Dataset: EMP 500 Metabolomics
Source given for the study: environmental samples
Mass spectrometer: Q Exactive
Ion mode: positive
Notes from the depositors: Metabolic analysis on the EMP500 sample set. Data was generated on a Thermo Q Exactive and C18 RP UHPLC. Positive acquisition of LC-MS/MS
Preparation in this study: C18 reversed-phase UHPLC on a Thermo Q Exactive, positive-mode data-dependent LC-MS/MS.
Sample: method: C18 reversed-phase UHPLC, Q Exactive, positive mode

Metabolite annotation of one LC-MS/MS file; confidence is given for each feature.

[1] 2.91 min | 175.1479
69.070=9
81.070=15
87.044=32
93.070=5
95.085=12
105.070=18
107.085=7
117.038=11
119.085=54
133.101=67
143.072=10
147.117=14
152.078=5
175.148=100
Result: The ion is C13H19+.
Annotated peaks: 175.148 precursor; 147.117 C11H15+ (loss of C2H4); 133.101 C10H13+ (loss of C3H6); 119.085 C9H11+ (loss of C4H8); 107.085 C8H11+ (loss of C5H8); 105.070 C8H9+ (loss of C5H10); 95.085 C7H11+ (loss of C6H8); 93.070 C7H9+ (loss of C6H10); 81.070 C6H9+ (loss of C7H10); 69.070 C5H9+
Candidates for C13H20O [M+H-H2O]+, with the chance of each: 2,5,5-trimethyl-1,3,6,7-tetrahydronaphthalen-2-ol, CC1(O)CC=C2C(=CCCC2(C)C)C1 (12%); CC1=CC2=CC(O)CC(C)(C)C2CC1 (in silico) (3%); something else (85%)

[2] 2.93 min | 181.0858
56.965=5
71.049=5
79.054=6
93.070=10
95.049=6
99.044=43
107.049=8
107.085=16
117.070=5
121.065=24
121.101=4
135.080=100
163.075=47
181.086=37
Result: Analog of Phloroglucinol (Oc1cc(O)cc(O)c1); mass difference +54.0470, +C4H6. Ion C10H13O3+, neutral C10H12O3. Treat the relationship as a lead only.
Annotated peaks: 181.086 precursor; 163.075 C10H11O2+ (loss of H2O); 135.080 C9H11O+ (loss of CH2O2); 121.065 C8H9O+ (loss of C2H4O2); 107.085 C8H11+ (loss of C2H2O3); 99.044 C5H7O2+ (loss of C5H6O); 71.049 C4H7O+

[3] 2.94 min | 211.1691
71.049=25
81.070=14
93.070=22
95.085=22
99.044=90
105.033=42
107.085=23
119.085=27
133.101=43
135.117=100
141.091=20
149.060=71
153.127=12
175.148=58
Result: Likely formula C13H22O2 ([M+H]+, ion C13H23O2+).
Annotated peaks: 175.148 C13H19+ (loss of 2 H2O); 153.127 C10H17O+ (loss of C3H6O); 141.091 C8H13O2+ (loss of C5H10); 135.117 C10H15+ (loss of C3H8O2); 133.101 C10H13+ (loss of C3H10O2); 107.085 C8H11+; 99.044 C5H7O2+; 95.085 C7H11+; 93.070 C7H9+; 81.070 C6H9+; 71.049 C4H7O+

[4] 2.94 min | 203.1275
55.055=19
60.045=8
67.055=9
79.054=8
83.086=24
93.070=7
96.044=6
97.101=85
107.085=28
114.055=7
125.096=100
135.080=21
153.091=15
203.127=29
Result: The ion is C10H19O4+.
Annotated peaks: 203.127 precursor; 153.091 C9H13O2+ (loss of CH6O2); 135.080 C9H11O+ (loss of CH8O3); 125.096 C8H13O+ (loss of C2H6O3); 107.085 C8H11+ (loss of C2H8O4); 97.101 C7H13+; 93.070 C7H9+; 83.086 C6H11+; 79.054 C6H7+; 67.055 C5H7+; 55.055 C4H7+

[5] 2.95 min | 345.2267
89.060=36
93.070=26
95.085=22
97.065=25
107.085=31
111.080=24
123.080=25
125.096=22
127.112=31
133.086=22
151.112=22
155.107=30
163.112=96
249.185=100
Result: Likely formula C18H32O6 ([M+H]+, ion C18H33O6+).
Annotated peaks: 249.185 C16H25O2+ (loss of C2H8O4); 163.112 C11H15O+; 155.107 C9H15O2+; 151.112 C10H15O+; 133.086 C6H13O3+; 127.112 C8H15O+; 125.096 C8H13O+; 123.080 C8H11O+; 111.080 C7H11O+; 107.085 C8H11+; 97.065 C6H9O+; 95.085 C7H11+; 93.070 C7H9+; 89.060 C4H9O2+

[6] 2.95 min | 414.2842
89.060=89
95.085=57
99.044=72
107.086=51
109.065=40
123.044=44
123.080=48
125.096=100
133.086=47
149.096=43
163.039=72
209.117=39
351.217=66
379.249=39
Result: Likely formula C22H36O6 ([M+NH4]+, ion C22H40NO6+).
Annotated peaks: 379.249 C22H35O5+ (loss of H2O + NH3); 351.217 C20H31O5+ (loss of C2H9NO); 209.117 C12H17O3+; 163.039 C9H7O3+; 149.096 C10H13O+; 125.096 C8H13O+; 123.080 C8H11O+; 123.044 C7H7O2+; 109.065 C7H9O+; 107.086 C8H11+; 99.044 C5H7O2+; 95.085 C7H11+

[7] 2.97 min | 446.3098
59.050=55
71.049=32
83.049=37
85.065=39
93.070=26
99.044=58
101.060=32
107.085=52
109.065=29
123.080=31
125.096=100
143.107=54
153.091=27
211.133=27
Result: Likely formula C23H40O7 ([M+NH4]+, ion C23H44NO7+).
Annotated peaks: 211.133 C12H19O3+; 153.091 C9H13O2+; 143.107 C8H15O2+; 125.096 C8H13O+; 123.080 C8H11O+; 109.065 C7H9O+; 107.085 C8H11+; 101.060 C5H9O2+; 99.044 C5H7O2+; 93.070 C7H9+; 85.065 C5H9O+; 83.049 C5H7O+; 71.049 C4H7O+; 59.050 C3H7O+

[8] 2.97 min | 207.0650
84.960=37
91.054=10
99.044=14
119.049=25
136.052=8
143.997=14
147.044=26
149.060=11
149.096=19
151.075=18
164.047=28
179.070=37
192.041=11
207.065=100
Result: Likely formula C11H10O4 ([M+H]+, ion C11H11O4+).
Annotated peaks: 207.065 precursor; 192.041 C10H8O4+•; 179.070 C10H11O3+ (loss of CO); 164.047 C9H8O3+•; 151.075 C9H11O2+ (loss of C2O2); 149.060 C9H9O2+ (loss of C2H2O2); 147.044 C9H7O2+ (loss of C2H4O2); 136.052 C8H8O2+•; 119.049 C8H7O+ (loss of C3H4O3); 99.044 C5H7O2+; 91.054 C7H7+

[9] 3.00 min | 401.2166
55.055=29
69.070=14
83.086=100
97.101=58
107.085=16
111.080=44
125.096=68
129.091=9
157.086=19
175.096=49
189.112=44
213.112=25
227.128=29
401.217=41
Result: Ion formula probably C20H33O8+.
Annotated peaks: 401.217 precursor; 227.128 C12H19O4+; 213.112 C11H17O4+; 189.112 C9H17O4+; 175.096 C8H15O4+; 157.086 C8H13O3+; 129.091 C7H13O2+; 125.096 C8H13O+; 111.080 C7H11O+; 107.085 C8H11+; 97.101 C7H13+; 83.086 C6H11+; 69.070 C5H9+; 55.055 C4H7+

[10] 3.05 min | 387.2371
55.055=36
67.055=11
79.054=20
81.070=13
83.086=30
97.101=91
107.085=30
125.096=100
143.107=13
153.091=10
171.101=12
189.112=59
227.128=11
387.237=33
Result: The ion is C20H35O7+.
Annotated peaks: 387.237 precursor; 227.128 C12H19O4+; 189.112 C9H17O4+; 171.101 C9H15O3+; 153.091 C9H13O2+; 143.107 C8H15O2+; 125.096 C8H13O+; 107.085 C8H11+; 97.101 C7H13+; 83.086 C6H11+; 81.070 C6H9+; 79.054 C6H7+; 67.055 C5H7+; 55.055 C4H7+

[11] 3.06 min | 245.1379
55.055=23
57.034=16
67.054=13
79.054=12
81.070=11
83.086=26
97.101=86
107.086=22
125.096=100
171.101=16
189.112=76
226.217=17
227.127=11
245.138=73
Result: The ion is C12H21O5+.
Annotated peaks: 245.138 precursor; 227.127 C12H19O4+ (loss of H2O); 189.112 C9H17O4+ (loss of C3H4O); 171.101 C9H15O3+ (loss of C3H6O2); 125.096 C8H13O+; 107.086 C8H11+; 97.101 C7H13+; 83.086 C6H11+; 81.070 C6H9+; 79.054 C6H7+; 67.054 C5H7+; 57.034 C3H5O+; 55.055 C4H7+

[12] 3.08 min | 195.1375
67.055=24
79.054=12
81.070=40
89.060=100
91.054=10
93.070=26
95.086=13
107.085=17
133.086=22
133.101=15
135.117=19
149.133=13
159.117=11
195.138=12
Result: The ion is C12H19O2+.
Annotated peaks: 195.138 precursor; 159.117 C12H15+ (loss of 2 H2O); 149.133 C11H17+ (loss of CH2O2); 135.117 C10H15+ (loss of C2H4O2); 133.101 C10H13+ (loss of C2H6O2); 107.085 C8H11+ (loss of C4H8O2); 95.086 C7H11+; 93.070 C7H9+; 91.054 C7H7+; 81.070 C6H9+; 79.054 C6H7+; 67.055 C5H7+

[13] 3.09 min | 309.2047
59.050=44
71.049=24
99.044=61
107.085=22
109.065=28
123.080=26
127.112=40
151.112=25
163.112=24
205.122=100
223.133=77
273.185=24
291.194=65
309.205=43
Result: The ion is C18H29O4+.
Annotated peaks: 309.205 precursor; 291.194 C18H27O3+ (loss of H2O); 273.185 C18H25O2+ (loss of 2 H2O); 223.133 C13H19O3+ (loss of C5H10O); 205.122 C13H17O2+; 163.112 C11H15O+; 151.112 C10H15O+; 127.112 C8H15O+; 123.080 C8H11O+; 109.065 C7H9O+; 107.085 C8H11+; 99.044 C5H7O2+; 71.049 C4H7O+; 59.050 C3H7O+

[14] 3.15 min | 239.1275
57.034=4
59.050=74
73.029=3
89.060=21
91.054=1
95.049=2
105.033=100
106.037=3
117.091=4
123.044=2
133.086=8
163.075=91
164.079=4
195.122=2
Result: Likely formula C13H18O4 ([M+H]+, ion C13H19O4+).
Annotated peaks: 163.075 C10H11O2+ (loss of C3H8O2); 133.086 C6H13O3+; 105.033 C7H5O+; 89.060 C4H9O2+; 59.050 C3H7O+; 57.034 C3H5O+
Candidates for C13H18O4 [M+H]+, with the chance of each: 2-[2-(2-methoxyethoxy)ethoxy]-1-phenylethanone, COCCOCCOCC(=O)c1ccccc1 (14%); 1-(2-hydroxypropoxy)propan-2-yl benzoate, CC(O)COCC(C)OC(=O)c1ccccc1 (9%); something else (77%)

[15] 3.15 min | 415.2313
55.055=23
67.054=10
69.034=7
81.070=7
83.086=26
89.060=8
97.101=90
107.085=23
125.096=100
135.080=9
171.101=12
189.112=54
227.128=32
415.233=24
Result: The ion is C21H35O8+.
Annotated peaks: 415.233 precursor; 227.128 C12H19O4+; 189.112 C9H17O4+; 171.101 C9H15O3+; 135.080 C9H11O+; 125.096 C8H13O+; 107.085 C8H11+; 97.101 C7H13+; 89.060 C4H9O2+; 83.086 C6H11+; 81.070 C6H9+; 69.034 C4H5O+; 67.054 C5H7+; 55.055 C4H7+

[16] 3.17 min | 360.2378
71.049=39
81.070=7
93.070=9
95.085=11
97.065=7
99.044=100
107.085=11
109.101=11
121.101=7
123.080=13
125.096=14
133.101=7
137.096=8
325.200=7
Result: Likely formula C18H30O6 ([M+NH4]+, ion C18H34NO6+).
Annotated peaks: 325.200 C18H29O5+ (loss of H2O + NH3); 137.096 C9H13O+; 133.101 C10H13+; 125.096 C8H13O+; 123.080 C8H11O+; 121.101 C9H13+; 109.101 C8H13+; 107.085 C8H11+; 99.044 C5H7O2+; 97.065 C6H9O+; 95.085 C7H11+; 93.070 C7H9+; 81.070 C6H9+; 71.049 C4H7O+

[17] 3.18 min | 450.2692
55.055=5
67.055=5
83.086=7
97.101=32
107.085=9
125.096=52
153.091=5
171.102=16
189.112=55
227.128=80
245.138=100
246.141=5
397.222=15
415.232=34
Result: Ion formula probably C21H40NO9+.
Annotated peaks: 415.232 C21H35O8+ (loss of H2O + NH3); 397.222 C21H33O7+ (loss of 2 H2O + NH3); 245.138 C12H21O5+; 227.128 C12H19O4+; 189.112 C9H17O4+; 171.102 C9H15O3+; 153.091 C9H13O2+; 125.096 C8H13O+; 107.085 C8H11+; 97.101 C7H13+; 83.086 C6H11+; 67.055 C5H7+; 55.055 C4H7+

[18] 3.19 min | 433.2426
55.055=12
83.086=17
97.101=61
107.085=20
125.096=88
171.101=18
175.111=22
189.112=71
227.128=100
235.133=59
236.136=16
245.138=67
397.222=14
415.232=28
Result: Ion formula probably C21H37O9+.
Annotated peaks: 415.232 C21H35O8+ (loss of H2O); 397.222 C21H33O7+ (loss of 2 H2O); 245.138 C12H21O5+; 235.133 C14H19O3+; 227.128 C12H19O4+; 189.112 C9H17O4+; 175.111 C12H15O+; 171.101 C9H15O3+; 125.096 C8H13O+; 107.085 C8H11+; 97.101 C7H13+; 83.086 C6H11+; 55.055 C4H7+

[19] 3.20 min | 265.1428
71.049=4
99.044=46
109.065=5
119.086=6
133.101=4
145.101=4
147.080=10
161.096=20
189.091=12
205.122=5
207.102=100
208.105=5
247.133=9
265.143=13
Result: The ion is C15H21O4+.
Annotated peaks: 265.143 precursor; 247.133 C15H19O3+ (loss of H2O); 207.102 C12H15O3+ (loss of C3H6O); 205.122 C13H17O2+ (loss of C2H4O2); 189.091 C12H13O2+ (loss of C3H8O2); 161.096 C11H13O+; 147.080 C10H11O+; 119.086 C9H11+; 109.065 C7H9O+; 99.044 C5H7O2+

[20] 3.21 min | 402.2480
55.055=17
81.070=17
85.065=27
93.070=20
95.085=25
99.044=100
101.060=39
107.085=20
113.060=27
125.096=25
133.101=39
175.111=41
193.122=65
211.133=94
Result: Likely formula C20H32O7 ([M+NH4]+, ion C20H36NO7+).
Annotated peaks: 211.133 C12H19O3+; 193.122 C12H17O2+; 175.111 C12H15O+; 133.101 C10H13+; 125.096 C8H13O+; 113.060 C6H9O2+; 107.085 C8H11+; 101.060 C5H9O2+; 99.044 C5H7O2+; 95.085 C7H11+; 93.070 C7H9+; 85.065 C5H9O+; 81.070 C6H9+; 55.055 C4H7+

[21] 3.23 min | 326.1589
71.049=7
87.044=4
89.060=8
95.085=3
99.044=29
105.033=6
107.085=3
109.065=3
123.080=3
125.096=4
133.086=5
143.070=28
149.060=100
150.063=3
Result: Likely formula C16H20O6 ([M+NH4]+, ion C16H24NO6+). Likely class: Benzene and substituted derivatives.
Annotated peaks: 149.060 C9H9O2+; 143.070 C7H11O3+; 133.086 C6H13O3+; 125.096 C8H13O+; 105.033 C7H5O+; 99.044 C5H7O2+; 89.060 C4H9O2+; 71.049 C4H7O+
Candidates for C16H20O6 [M+NH4]+, with the chance of each: CC(=O)CCC(=O)OCCOCCOC(=O)c1ccccc1 (in silico) (20%); something else (80%)

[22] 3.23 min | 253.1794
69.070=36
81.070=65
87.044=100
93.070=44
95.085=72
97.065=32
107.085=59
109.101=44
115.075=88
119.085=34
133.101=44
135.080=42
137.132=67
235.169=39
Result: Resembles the [M+H]+ spectrum of b-Caryophyllene oxide (C=C1CCC2OC2(C)CCC2C1CC2(C)C, m/z 221.1900); the precursor differs by +O2. That gives C15H24O3 ([M+H]+). The link is tentative.
Annotated peaks: 235.169 C15H23O2+ (loss of H2O); 137.132 C10H17+; 133.101 C10H13+; 119.085 C9H11+; 115.075 C6H11O2+; 109.101 C8H13+; 107.085 C8H11+; 97.065 C6H9O+; 95.085 C7H11+; 93.070 C7H9+; 87.044 C4H7O2+; 81.070 C6H9+; 69.070 C5H9+

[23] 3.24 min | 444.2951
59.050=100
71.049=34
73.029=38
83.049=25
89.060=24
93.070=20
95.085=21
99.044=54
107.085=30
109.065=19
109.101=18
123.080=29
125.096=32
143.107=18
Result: Likely formula C23H38O7 ([M+NH4]+, ion C23H42NO7+).
Annotated peaks: 143.107 C8H15O2+; 125.096 C8H13O+; 123.080 C8H11O+; 109.101 C8H13+; 109.065 C7H9O+; 107.085 C8H11+; 99.044 C5H7O2+; 95.085 C7H11+; 93.070 C7H9+; 89.060 C4H9O2+; 83.049 C5H7O+; 73.029 C3H5O2+; 71.049 C4H7O+; 59.050 C3H7O+

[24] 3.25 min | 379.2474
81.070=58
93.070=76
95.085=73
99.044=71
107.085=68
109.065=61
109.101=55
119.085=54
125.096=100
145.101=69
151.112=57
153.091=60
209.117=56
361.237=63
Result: The ion is C22H35O5+.
Annotated peaks: 361.237 C22H33O4+ (loss of H2O); 209.117 C12H17O3+; 153.091 C9H13O2+; 151.112 C10H15O+; 145.101 C11H13+; 125.096 C8H13O+; 119.085 C9H11+; 109.101 C8H13+; 109.065 C7H9O+; 107.085 C8H11+; 99.044 C5H7O2+; 95.085 C7H11+; 93.070 C7H9+; 81.070 C6H9+

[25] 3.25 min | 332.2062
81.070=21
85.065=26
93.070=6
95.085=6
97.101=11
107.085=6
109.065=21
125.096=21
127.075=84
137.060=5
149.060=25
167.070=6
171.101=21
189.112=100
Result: Likely formula C16H26O6 ([M+NH4]+, ion C16H30NO6+).
Annotated peaks: 189.112 C9H17O4+; 171.101 C9H15O3+; 167.070 C9H11O3+; 149.060 C9H9O2+; 137.060 C8H9O2+; 127.075 C7H11O2+; 125.096 C8H13O+; 109.065 C7H9O+; 107.085 C8H11+; 97.101 C7H13+; 95.085 C7H11+; 93.070 C7H9+; 85.065 C5H9O+; 81.070 C6H9+

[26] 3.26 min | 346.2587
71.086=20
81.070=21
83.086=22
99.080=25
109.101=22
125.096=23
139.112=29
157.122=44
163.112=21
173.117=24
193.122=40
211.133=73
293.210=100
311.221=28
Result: Likely formula C18H32O5 ([M+NH4]+, ion C18H36NO5+).
Annotated peaks: 311.221 C18H31O4+ (loss of H2O + NH3); 293.210 C18H29O3+ (loss of 2 H2O + NH3); 173.117 C9H17O3+; 163.112 C11H15O+; 157.122 C9H17O2+; 139.112 C9H15O+; 125.096 C8H13O+; 109.101 C8H13+; 99.080 C6H11O+; 83.086 C6H11+; 81.070 C6H9+; 71.086 C5H11+

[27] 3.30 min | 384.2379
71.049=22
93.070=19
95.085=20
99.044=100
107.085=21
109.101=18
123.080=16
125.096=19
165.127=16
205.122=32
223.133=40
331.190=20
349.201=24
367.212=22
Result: Likely formula C20H30O6 ([M+NH4]+, ion C20H34NO6+).
Annotated peaks: 367.212 C20H31O6+ (loss of NH3); 349.201 C20H29O5+ (loss of H2O + NH3); 331.190 C20H27O4+ (loss of 2 H2O + NH3); 223.133 C13H19O3+; 205.122 C13H17O2+; 165.127 C11H17O+; 125.096 C8H13O+; 123.080 C8H11O+; 109.101 C8H13+; 107.085 C8H11+; 99.044 C5H7O2+; 95.085 C7H11+; 93.070 C7H9+; 71.049 C4H7O+

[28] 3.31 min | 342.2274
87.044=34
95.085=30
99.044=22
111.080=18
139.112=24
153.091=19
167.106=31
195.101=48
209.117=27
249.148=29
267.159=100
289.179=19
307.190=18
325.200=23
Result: The ion is C18H32NO5+.
Annotated peaks: 325.200 C18H29O5+ (loss of NH3); 307.190 C18H27O4+ (loss of H2O + NH3); 289.179 C18H25O3+ (loss of 2 H2O + NH3); 267.159 C15H23O4+ (loss of C3H9NO); 249.148 C15H21O3+ (loss of C3H11NO2); 209.117 C12H17O3+; 195.101 C11H15O3+; 167.106 C10H15O2+; 153.091 C9H13O2+; 139.112 C9H15O+; 111.080 C7H11O+; 99.044 C5H7O2+; 95.085 C7H11+; 87.044 C4H7O2+

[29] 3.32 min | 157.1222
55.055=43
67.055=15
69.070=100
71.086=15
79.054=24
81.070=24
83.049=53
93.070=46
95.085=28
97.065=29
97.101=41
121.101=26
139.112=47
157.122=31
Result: The ion is C9H17O2+. Likely class: Lactones.
Annotated peaks: 157.122 precursor; 139.112 C9H15O+ (loss of H2O); 121.101 C9H13+ (loss of 2 H2O); 97.101 C7H13+ (loss of C2H4O2); 97.065 C6H9O+ (loss of C3H8O); 95.085 C7H11+ (loss of C2H6O2); 93.070 C7H9+ (loss of C2H8O2); 83.049 C5H7O+ (loss of C4H10O); 81.070 C6H9+ (loss of C3H8O2); 79.054 C6H7+ (loss of C3H10O2); 71.086 C5H11+ (loss of C4H6O2); 69.070 C5H9+ (loss of C4H8O2); 67.055 C5H7+ (loss of C4H10O2); 55.055 C4H7+

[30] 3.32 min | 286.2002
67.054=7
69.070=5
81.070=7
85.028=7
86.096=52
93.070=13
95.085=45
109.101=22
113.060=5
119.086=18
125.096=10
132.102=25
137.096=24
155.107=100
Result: The ion is C15H28NO4+. Likely class: Carboxylic acids and derivatives.
Annotated peaks: 155.107 C9H15O2+; 137.096 C9H13O+; 132.102 C6H14NO2+; 125.096 C8H13O+; 119.086 C9H11+; 113.060 C6H9O2+; 109.101 C8H13+; 95.085 C7H11+; 93.070 C7H9+; 86.096 C5H12N+; 85.028 C4H5O2+; 81.070 C6H9+; 69.070 C5H9+; 67.054 C5H7+

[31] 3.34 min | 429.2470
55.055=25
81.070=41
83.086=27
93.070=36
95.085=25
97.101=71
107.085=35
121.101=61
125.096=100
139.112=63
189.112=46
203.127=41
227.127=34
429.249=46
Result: The ion is C22H37O8+.
Annotated peaks: 429.249 precursor; 227.127 C12H19O4+; 203.127 C10H19O4+; 189.112 C9H17O4+; 139.112 C9H15O+; 125.096 C8H13O+; 121.101 C9H13+; 107.085 C8H11+; 97.101 C7H13+; 95.085 C7H11+; 93.070 C7H9+; 83.086 C6H11+; 81.070 C6H9+; 55.055 C4H7+

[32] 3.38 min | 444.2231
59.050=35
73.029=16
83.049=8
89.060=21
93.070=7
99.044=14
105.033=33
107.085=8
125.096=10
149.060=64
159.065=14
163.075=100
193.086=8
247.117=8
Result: Likely formula C21H30O9 ([M+NH4]+, ion C21H34NO9+). Likely class: Benzene and substituted derivatives.
Annotated peaks: 247.117 C11H19O6+; 193.086 C11H13O3+; 163.075 C10H11O2+; 159.065 C7H11O4+; 149.060 C9H9O2+; 125.096 C8H13O+; 107.085 C8H11+; 105.033 C7H5O+; 99.044 C5H7O2+; 93.070 C7H9+; 89.060 C4H9O2+; 83.049 C5H7O+; 73.029 C3H5O2+; 59.050 C3H7O+

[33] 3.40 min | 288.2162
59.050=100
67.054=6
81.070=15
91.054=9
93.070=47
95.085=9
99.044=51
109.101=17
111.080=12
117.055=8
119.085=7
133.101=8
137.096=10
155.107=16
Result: The ion is C15H30NO4+.
Annotated peaks: 155.107 C9H15O2+; 137.096 C9H13O+; 133.101 C10H13+; 119.085 C9H11+; 117.055 C5H9O3+; 111.080 C7H11O+; 109.101 C8H13+; 99.044 C5H7O2+; 95.085 C7H11+; 93.070 C7H9+; 91.054 C7H7+; 81.070 C6H9+; 67.054 C5H7+; 59.050 C3H7O+
